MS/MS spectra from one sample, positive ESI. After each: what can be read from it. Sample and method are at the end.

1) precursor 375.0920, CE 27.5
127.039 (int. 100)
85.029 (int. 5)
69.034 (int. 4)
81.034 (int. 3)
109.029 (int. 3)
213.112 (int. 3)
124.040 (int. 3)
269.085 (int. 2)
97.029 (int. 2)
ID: Ion C15H19O11+, likely [M+H]+ of C15H18O11; structure open. Estimated probability 0.98.
Possible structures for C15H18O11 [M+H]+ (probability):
  Cc1occc(=O)c1OC1OC(COC(=O)CC(=O)O)C(O)C(O)C1O (in silico): 0.20
  not listed: 0.80
Annotated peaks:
  85.029 C4H5O2+
  127.039 C6H7O3+

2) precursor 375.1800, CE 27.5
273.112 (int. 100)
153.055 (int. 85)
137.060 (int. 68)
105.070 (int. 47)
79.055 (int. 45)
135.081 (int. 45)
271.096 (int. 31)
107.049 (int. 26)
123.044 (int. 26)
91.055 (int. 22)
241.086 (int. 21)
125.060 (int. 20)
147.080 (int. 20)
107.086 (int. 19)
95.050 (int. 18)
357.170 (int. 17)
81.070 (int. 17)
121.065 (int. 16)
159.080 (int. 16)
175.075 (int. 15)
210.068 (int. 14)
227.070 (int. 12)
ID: The ion is C21H27O6+. Estimated probability 1.00.
Annotated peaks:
  79.055 C6H7+
  81.070 C6H9+
  91.055 C7H7+
  95.050 C6H7O+
  105.070 C8H9+
  107.049 C7H7O+
  107.086 C8H11+
  121.065 C8H9O+
  123.044 C7H7O2+
  125.060 C7H9O2+
  135.081 C9H11O+
  137.060 C8H9O2+
  147.080 C10H11O+
  153.055 C8H9O3+
  159.080 C11H11O+
  175.075 C11H11O2+
  210.068 C14H10O2+•
  227.070 C14H11O3+
  241.086 C15H13O3+
  271.096 C16H15O4+
  273.112 C16H17O4+
  357.170 C21H25O5+

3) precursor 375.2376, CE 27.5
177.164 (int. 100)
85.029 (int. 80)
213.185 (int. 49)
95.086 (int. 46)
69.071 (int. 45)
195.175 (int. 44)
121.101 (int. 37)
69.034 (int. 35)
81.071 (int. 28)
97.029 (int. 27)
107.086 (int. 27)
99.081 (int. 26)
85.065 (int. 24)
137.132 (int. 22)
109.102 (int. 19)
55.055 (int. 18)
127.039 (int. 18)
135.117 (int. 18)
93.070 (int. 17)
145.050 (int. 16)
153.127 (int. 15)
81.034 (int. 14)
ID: The ion is C19H35O7+. Estimated probability 1.00.
Annotated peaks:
  55.055 C4H7+
  69.034 C4H5O+
  69.071 C5H9+
  81.034 C5H5O+
  81.071 C6H9+
  85.029 C4H5O2+
  85.065 C5H9O+
  93.070 C7H9+
  95.086 C7H11+
  97.029 C5H5O2+
  99.081 C6H11O+
  107.086 C8H11+
  109.102 C8H13+
  121.101 C9H13+
  127.039 C6H7O3+
  135.117 C10H15+
  137.132 C10H17+
  145.050 C6H9O4+
  153.127 C10H17O+
  177.164 C13H21+
  195.175 C13H23O+
  213.185 C13H25O2+

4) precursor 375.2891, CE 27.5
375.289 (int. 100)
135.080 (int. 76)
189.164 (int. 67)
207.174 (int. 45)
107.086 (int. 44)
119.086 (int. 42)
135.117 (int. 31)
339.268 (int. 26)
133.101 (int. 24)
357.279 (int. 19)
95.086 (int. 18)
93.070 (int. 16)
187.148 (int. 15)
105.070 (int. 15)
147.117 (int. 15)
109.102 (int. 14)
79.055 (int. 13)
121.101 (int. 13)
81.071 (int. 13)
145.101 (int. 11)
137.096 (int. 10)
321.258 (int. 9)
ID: The ion is C24H39O3+. Estimated probability 1.00.
Annotated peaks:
  79.055 C6H7+
  81.071 C6H9+
  93.070 C7H9+
  95.086 C7H11+
  105.070 C8H9+
  107.086 C8H11+
  109.102 C8H13+
  119.086 C9H11+
  121.101 C9H13+
  133.101 C10H13+
  135.080 C9H11O+
  135.117 C10H15+
  137.096 C9H13O+
  145.101 C11H13+
  147.117 C11H15+
  187.148 C14H19+
  189.164 C14H21+
  207.174 C14H23O+
  321.258 C24H33+
  339.268 C24H35O+
  357.279 C24H37O2+
  375.289 precursor

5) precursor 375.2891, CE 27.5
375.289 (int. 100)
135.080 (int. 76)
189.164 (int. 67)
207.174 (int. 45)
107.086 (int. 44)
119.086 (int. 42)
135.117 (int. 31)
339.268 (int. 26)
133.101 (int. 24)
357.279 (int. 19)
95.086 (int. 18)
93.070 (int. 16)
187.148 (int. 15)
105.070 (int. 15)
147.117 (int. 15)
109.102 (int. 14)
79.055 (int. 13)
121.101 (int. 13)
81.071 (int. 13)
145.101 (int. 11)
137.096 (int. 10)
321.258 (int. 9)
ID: The ion is C24H39O3+. Estimated probability 1.00.
Annotated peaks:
  79.055 C6H7+
  81.071 C6H9+
  93.070 C7H9+
  95.086 C7H11+
  105.070 C8H9+
  107.086 C8H11+
  109.102 C8H13+
  119.086 C9H11+
  121.101 C9H13+
  133.101 C10H13+
  135.080 C9H11O+
  135.117 C10H15+
  137.096 C9H13O+
  145.101 C11H13+
  147.117 C11H15+
  187.148 C14H19+
  189.164 C14H21+
  207.174 C14H23O+
  321.258 C24H33+
  339.268 C24H35O+
  357.279 C24H37O2+
  375.289 precursor

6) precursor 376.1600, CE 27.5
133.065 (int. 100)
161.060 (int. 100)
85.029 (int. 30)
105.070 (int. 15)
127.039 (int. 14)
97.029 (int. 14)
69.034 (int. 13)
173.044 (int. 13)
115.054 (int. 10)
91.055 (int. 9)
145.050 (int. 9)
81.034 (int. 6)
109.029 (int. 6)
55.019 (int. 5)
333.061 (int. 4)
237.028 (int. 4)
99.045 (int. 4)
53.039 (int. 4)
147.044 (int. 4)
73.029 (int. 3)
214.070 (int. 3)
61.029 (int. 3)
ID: Ion C16H26NO9+, likely [M+NH4]+ of C16H22O9; structure open. Estimated probability 0.98.
Annotated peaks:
  55.019 C3H3O+
  69.034 C4H5O+
  81.034 C5H5O+
  85.029 C4H5O2+
  91.055 C7H7+
  97.029 C5H5O2+
  105.070 C8H9+
  109.029 C6H5O2+
  115.054 C9H7+
  127.039 C6H7O3+
  133.065 C9H9O+
  145.050 C6H9O4+
  161.060 C10H9O2+
  173.044 C7H9O5+

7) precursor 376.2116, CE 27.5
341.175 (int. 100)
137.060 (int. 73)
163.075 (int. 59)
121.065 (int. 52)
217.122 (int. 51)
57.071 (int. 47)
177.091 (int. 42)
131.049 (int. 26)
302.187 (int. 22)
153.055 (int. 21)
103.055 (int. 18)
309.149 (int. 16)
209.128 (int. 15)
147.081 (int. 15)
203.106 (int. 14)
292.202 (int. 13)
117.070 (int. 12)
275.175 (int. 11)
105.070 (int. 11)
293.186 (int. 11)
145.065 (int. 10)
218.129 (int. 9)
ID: Ion C21H30NO5+, likely [M+NH4]+ of C21H26O5; structure open. Estimated probability 0.98.
Possible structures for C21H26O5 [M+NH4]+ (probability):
  Virolin, CC=Cc1ccc(OC(C)C(O)c2ccc(OC)c(OC)c2)c(OC)c1: 0.07
  1,7-bis(4-hydroxy-3-methoxyphenyl)heptan-4-one, COc1cc(CCCC(=O)CCCc2ccc(O)c(OC)c2)ccc1O: 0.05
  not listed: 0.88
Annotated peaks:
  57.071 C4H9+
  103.055 C8H7+
  105.070 C8H9+
  117.070 C9H9+
  121.065 C8H9O+
  131.049 C9H7O+
  137.060 C8H9O2+
  145.065 C10H9O+
  147.081 C10H11O+
  153.055 C8H9O3+
  163.075 C10H11O2+
  177.091 C11H13O2+
  203.106 C13H15O2+
  217.122 C14H17O2+
  309.149 C20H21O3+
  341.175 C21H25O4+

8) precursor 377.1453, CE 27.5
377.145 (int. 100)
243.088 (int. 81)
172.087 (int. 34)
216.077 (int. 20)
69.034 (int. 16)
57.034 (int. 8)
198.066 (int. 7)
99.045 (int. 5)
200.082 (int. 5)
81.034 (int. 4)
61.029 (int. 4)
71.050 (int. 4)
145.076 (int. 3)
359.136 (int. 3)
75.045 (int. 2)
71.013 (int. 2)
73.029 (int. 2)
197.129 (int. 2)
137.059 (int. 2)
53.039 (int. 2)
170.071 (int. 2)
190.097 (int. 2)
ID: [M+H]+, C17H20N4O6, Cc1cc2nc3c(=O)[nH]c(=O)nc-3n(CC(O)C(O)C(O)CO)c2cc1C, Riboflavin [level 2]. Belongs to Organoheterocyclic compounds / Pteridines and derivatives. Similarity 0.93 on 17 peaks.
Annotated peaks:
  53.039 C4H5+
  57.034 C3H5O+
  61.029 C2H5O2+
  69.034 C4H5O+
  71.013 C3H3O2+
  71.050 C4H7O+
  73.029 C3H5O2+
  75.045 C3H7O2+
  81.034 C5H5O+
  99.045 C5H7O2+
  172.087 C10H10N3+
  190.097 C10H12N3O+
  198.066 C11H8N3O+
  200.082 C11H10N3O+
  216.077 C11H10N3O2+
  243.088 C12H11N4O2+ (*n1c2nc(=O)[nH]c(=O)c-2nc2cc(C)c(C)cc21)
  359.136 C17H19N4O5+
  377.145 precursor

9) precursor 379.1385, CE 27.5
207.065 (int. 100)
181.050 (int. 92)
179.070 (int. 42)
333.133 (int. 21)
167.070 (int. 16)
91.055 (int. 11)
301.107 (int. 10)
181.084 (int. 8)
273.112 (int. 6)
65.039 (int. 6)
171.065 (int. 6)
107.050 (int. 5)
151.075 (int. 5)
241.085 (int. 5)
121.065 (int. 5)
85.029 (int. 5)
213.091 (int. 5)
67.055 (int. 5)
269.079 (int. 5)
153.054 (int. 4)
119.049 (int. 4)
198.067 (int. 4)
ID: Ion C19H23O8+, likely [M+H]+ of C19H22O8; structure open. Estimated probability 0.95.
Possible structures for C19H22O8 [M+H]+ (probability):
  COc1cc(C(=O)C(CO)c2cc(OC)c(O)c(OC)c2)cc(OC)c1O: 0.18
  COc1cc(C(=O)C(CO)Oc2c(OC)cccc2OC)cc(OC)c1O: 0.07
  not listed: 0.75
Annotated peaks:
  65.039 C5H5+
  67.055 C5H7+
  85.029 C4H5O2+
  91.055 C7H7+
  107.050 C7H7O+
  119.049 C8H7O+
  121.065 C8H9O+
  151.075 C9H11O2+
  153.054 C8H9O3+
  167.070 C9H11O3+
  171.065 C8H11O4+
  179.070 C10H11O3+
  181.050 C9H9O4+
  207.065 C11H11O4+
  213.091 C14H13O2+
  273.112 C16H17O4+
  301.107 C17H17O5+
  333.133 C18H21O6+

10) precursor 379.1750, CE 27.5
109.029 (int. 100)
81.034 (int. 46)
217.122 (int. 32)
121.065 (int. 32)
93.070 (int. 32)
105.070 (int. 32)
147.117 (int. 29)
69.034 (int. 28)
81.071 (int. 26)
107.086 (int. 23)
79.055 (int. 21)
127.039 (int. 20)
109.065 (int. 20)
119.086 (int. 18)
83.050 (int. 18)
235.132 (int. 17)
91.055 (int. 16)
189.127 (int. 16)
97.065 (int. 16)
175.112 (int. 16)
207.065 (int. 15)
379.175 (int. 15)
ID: The ion is C20H27O7+. Estimated probability 1.00.
Annotated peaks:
  69.034 C4H5O+
  79.055 C6H7+
  81.034 C5H5O+
  81.071 C6H9+
  83.050 C5H7O+
  91.055 C7H7+
  93.070 C7H9+
  97.065 C6H9O+
  105.070 C8H9+
  107.086 C8H11+
  109.029 C6H5O2+
  109.065 C7H9O+
  119.086 C9H11+
  121.065 C8H9O+
  127.039 C6H7O3+
  147.117 C11H15+
  175.112 C12H15O+
  189.127 C13H17O+
  207.065 C11H11O4+
  217.122 C14H17O2+
  235.132 C14H19O3+
  379.175 precursor

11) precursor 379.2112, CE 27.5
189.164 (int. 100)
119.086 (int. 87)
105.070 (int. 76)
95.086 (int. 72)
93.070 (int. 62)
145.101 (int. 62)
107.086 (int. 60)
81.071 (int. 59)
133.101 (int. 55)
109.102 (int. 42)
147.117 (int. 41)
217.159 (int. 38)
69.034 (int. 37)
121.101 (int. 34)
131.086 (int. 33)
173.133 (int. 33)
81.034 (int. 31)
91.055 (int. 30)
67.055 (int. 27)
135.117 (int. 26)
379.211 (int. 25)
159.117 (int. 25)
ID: The ion is C21H31O6+. Estimated probability 0.99.
Annotated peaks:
  67.055 C5H7+
  69.034 C4H5O+
  81.034 C5H5O+
  81.071 C6H9+
  91.055 C7H7+
  93.070 C7H9+
  95.086 C7H11+
  105.070 C8H9+
  107.086 C8H11+
  109.102 C8H13+
  119.086 C9H11+
  121.101 C9H13+
  131.086 C10H11+
  133.101 C10H13+
  135.117 C10H15+
  145.101 C11H13+
  147.117 C11H15+
  159.117 C12H15+
  173.133 C13H17+
  189.164 C14H21+
  217.159 C15H21O+
  379.211 precursor

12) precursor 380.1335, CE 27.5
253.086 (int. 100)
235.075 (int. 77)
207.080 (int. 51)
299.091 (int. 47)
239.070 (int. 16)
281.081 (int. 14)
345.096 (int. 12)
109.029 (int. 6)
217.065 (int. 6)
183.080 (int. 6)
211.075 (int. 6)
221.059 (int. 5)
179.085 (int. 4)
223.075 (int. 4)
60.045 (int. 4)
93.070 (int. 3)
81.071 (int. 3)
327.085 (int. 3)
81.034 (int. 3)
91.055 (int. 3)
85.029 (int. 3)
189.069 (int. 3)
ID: Ion C18H22NO8+, likely [M+NH4]+ of C18H18O8; structure open. Estimated probability 0.94.
Annotated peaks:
  109.029 C6H5O2+
  179.085 C14H11+
  183.080 C13H11O+
  207.080 C15H11O+
  211.075 C14H11O2+
  217.065 C16H9O+
  221.059 C15H9O2+
  235.075 C16H11O2+
  239.070 C15H11O3+
  253.086 C16H13O3+
  281.081 C17H13O4+
  299.091 C17H15O5+
  345.096 C18H17O7+

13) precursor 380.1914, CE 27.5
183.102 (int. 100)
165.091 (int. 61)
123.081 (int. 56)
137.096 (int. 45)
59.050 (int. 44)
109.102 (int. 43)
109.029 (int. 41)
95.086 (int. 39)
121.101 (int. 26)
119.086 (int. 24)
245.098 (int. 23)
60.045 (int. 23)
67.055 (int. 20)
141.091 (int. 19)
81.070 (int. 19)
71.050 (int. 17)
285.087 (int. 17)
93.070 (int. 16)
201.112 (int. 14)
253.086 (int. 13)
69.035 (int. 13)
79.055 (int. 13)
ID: The ion is C16H30NO9+. Estimated probability 0.99.
Annotated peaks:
  59.050 C3H7O+
  67.055 C5H7+
  69.035 C4H5O+
  71.050 C4H7O+
  79.055 C6H7+
  81.070 C6H9+
  93.070 C7H9+
  95.086 C7H11+
  109.029 C6H5O2+
  109.102 C8H13+
  119.086 C9H11+
  121.101 C9H13+
  123.081 C8H11O+
  137.096 C9H13O+
  141.091 C8H13O2+
  165.091 C10H13O2+
  183.102 C10H15O3+
  201.112 C10H17O4+

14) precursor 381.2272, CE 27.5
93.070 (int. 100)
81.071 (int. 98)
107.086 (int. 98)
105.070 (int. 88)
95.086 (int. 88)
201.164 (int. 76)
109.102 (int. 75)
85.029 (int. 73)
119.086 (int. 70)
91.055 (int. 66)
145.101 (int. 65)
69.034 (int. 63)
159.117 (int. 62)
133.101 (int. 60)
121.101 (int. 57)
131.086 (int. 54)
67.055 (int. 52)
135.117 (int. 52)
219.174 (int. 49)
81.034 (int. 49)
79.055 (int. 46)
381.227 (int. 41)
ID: The ion is C21H33O6+. Estimated probability 0.96.
Annotated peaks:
  67.055 C5H7+
  69.034 C4H5O+
  79.055 C6H7+
  81.034 C5H5O+
  81.071 C6H9+
  85.029 C4H5O2+
  91.055 C7H7+
  93.070 C7H9+
  95.086 C7H11+
  105.070 C8H9+
  107.086 C8H11+
  109.102 C8H13+
  119.086 C9H11+
  121.101 C9H13+
  131.086 C10H11+
  133.101 C10H13+
  135.117 C10H15+
  145.101 C11H13+
  159.117 C12H15+
  201.164 C15H21+
  219.174 C15H23O+
  381.227 precursor

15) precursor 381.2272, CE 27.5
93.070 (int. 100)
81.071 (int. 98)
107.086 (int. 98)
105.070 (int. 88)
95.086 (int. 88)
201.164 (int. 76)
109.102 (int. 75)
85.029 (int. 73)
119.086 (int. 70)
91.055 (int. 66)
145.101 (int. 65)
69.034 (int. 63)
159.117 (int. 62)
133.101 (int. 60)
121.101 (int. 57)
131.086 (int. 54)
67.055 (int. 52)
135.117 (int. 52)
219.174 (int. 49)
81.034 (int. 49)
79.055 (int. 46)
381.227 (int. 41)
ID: The ion is C21H33O6+. Estimated probability 0.96.
Annotated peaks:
  67.055 C5H7+
  69.034 C4H5O+
  79.055 C6H7+
  81.034 C5H5O+
  81.071 C6H9+
  85.029 C4H5O2+
  91.055 C7H7+
  93.070 C7H9+
  95.086 C7H11+
  105.070 C8H9+
  107.086 C8H11+
  109.102 C8H13+
  119.086 C9H11+
  121.101 C9H13+
  131.086 C10H11+
  133.101 C10H13+
  135.117 C10H15+
  145.101 C11H13+
  159.117 C12H15+
  201.164 C15H21+
  219.174 C15H23O+
  381.227 precursor

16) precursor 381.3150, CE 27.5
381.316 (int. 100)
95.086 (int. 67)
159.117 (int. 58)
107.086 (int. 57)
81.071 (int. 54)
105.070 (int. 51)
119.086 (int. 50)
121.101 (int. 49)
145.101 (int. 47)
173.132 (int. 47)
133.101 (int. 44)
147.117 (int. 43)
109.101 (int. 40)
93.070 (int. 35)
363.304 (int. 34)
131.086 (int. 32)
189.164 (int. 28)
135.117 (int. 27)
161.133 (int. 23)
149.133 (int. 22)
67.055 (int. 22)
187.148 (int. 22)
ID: Tentative composition C27H41O+. Estimated probability 0.76.
Annotated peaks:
  67.055 C5H7+
  81.071 C6H9+
  93.070 C7H9+
  95.086 C7H11+
  105.070 C8H9+
  107.086 C8H11+
  109.101 C8H13+
  119.086 C9H11+
  121.101 C9H13+
  131.086 C10H11+
  133.101 C10H13+
  135.117 C10H15+
  145.101 C11H13+
  147.117 C11H15+
  149.133 C11H17+
  159.117 C12H15+
  161.133 C12H17+
  173.132 C13H17+
  187.148 C14H19+
  189.164 C14H21+
  363.304 C27H39+
  381.316 precursor

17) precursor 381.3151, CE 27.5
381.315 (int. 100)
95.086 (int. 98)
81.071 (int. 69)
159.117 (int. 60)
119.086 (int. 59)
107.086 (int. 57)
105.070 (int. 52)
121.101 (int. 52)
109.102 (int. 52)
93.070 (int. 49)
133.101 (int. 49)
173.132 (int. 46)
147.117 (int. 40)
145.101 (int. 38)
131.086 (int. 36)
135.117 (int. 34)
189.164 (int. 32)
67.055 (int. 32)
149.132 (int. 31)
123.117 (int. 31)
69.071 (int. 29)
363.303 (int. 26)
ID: The ion is C27H41O+. Class: Steroids and steroid derivatives. Estimated probability 1.00.
Possible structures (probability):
  Secalciferol, C=C1CCC(O)CC1=CC=C1CCCC2(C)C1CCC2C(C)CCC(O)C(C)(C)O as [M+H-2H2O]+: 0.07
  C=C(C)C=CC=C(C)C1=CCC2C3CCC4CC(O)CCC4(C)C3CCC12C as [M+H]+: 0.06
  not listed: 0.87
Annotated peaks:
  67.055 C5H7+
  69.071 C5H9+
  81.071 C6H9+
  93.070 C7H9+
  95.086 C7H11+
  105.070 C8H9+
  107.086 C8H11+
  109.102 C8H13+
  119.086 C9H11+
  121.101 C9H13+
  123.117 C9H15+
  131.086 C10H11+
  133.101 C10H13+
  135.117 C10H15+
  145.101 C11H13+
  147.117 C11H15+
  149.132 C11H17+
  159.117 C12H15+
  173.132 C13H17+
  189.164 C14H21+
  381.315 precursor

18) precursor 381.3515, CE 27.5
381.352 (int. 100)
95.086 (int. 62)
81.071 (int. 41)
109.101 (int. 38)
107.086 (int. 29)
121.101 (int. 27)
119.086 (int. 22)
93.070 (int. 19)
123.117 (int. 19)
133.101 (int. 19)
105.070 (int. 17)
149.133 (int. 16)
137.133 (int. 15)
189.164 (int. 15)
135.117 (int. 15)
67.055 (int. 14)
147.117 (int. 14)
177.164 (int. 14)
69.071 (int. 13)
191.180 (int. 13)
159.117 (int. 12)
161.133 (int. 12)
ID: The ion is C28H45+. Class: Steroids and steroid derivatives. Estimated probability 0.98.
Annotated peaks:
  67.055 C5H7+
  69.071 C5H9+
  81.071 C6H9+
  93.070 C7H9+
  95.086 C7H11+
  105.070 C8H9+
  107.086 C8H11+
  109.101 C8H13+
  119.086 C9H11+
  121.101 C9H13+
  123.117 C9H15+
  133.101 C10H13+
  135.117 C10H15+
  137.133 C10H17+
  147.117 C11H15+
  149.133 C11H17+
  159.117 C12H15+
  161.133 C12H17+
  177.164 C13H21+
  189.164 C14H21+
  191.180 C14H23+
  381.352 precursor

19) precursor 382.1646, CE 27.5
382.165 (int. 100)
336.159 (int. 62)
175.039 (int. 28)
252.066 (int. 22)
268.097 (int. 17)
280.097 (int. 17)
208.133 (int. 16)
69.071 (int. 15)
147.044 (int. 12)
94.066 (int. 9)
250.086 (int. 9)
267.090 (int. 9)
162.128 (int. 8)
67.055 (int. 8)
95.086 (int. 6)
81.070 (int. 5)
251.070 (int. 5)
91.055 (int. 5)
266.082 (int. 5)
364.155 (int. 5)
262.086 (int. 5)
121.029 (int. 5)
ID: Ion C22H24NO5+, likely [M+H]+ of C22H23NO5; structure open. Estimated probability 0.86.
Annotated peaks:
  67.055 C5H7+
  69.071 C5H9+
  81.070 C6H9+
  91.055 C7H7+
  94.066 C6H8N+
  95.086 C7H11+
  121.029 C7H5O2+
  147.044 C9H7O2+
  162.128 C11H16N+
  175.039 C10H7O3+
  208.133 C12H18NO2+
  250.086 C16H12NO2+
  251.070 C16H11O3+
  252.066 C15H10NO3+
  262.086 C17H12NO2+
  266.082 C16H12NO3+
  267.090 C16H13NO3+•
  268.097 C16H14NO3+
  280.097 C17H14NO3+
  336.159 C21H22NO3+
  364.155 C22H22NO4+
  382.165 precursor

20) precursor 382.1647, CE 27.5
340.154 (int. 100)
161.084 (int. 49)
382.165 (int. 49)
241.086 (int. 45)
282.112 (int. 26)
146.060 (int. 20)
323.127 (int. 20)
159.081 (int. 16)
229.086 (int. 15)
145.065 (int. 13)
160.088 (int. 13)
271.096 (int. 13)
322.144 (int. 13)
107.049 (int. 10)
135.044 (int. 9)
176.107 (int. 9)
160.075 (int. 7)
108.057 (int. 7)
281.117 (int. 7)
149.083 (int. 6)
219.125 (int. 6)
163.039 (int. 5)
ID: Ion C22H24NO5+, likely [M+H]+ of C22H23NO5; structure open. Estimated probability 0.78.
Annotated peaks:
  107.049 C7H7O+
  135.044 C8H7O2+
  145.065 C10H9O+
  146.060 C9H8NO+
  159.081 C11H11O+
  160.088 C11H12O+•
  161.084 C10H11NO+•
  163.039 C9H7O3+
  176.107 C11H14NO+
  229.086 C14H13O3+
  241.086 C15H13O3+
  271.096 C16H15O4+
  281.117 C18H17O3+
  282.112 C17H16NO3+
  322.144 C20H20NO3+
  340.154 C20H22NO4+
  382.165 precursor

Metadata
Species named by the depositors: Carya illinoinensis
Acquired on: Q Exactive
Title: Reference metabolome of Carya illinoinensis, several tissues, redundant spectra removed
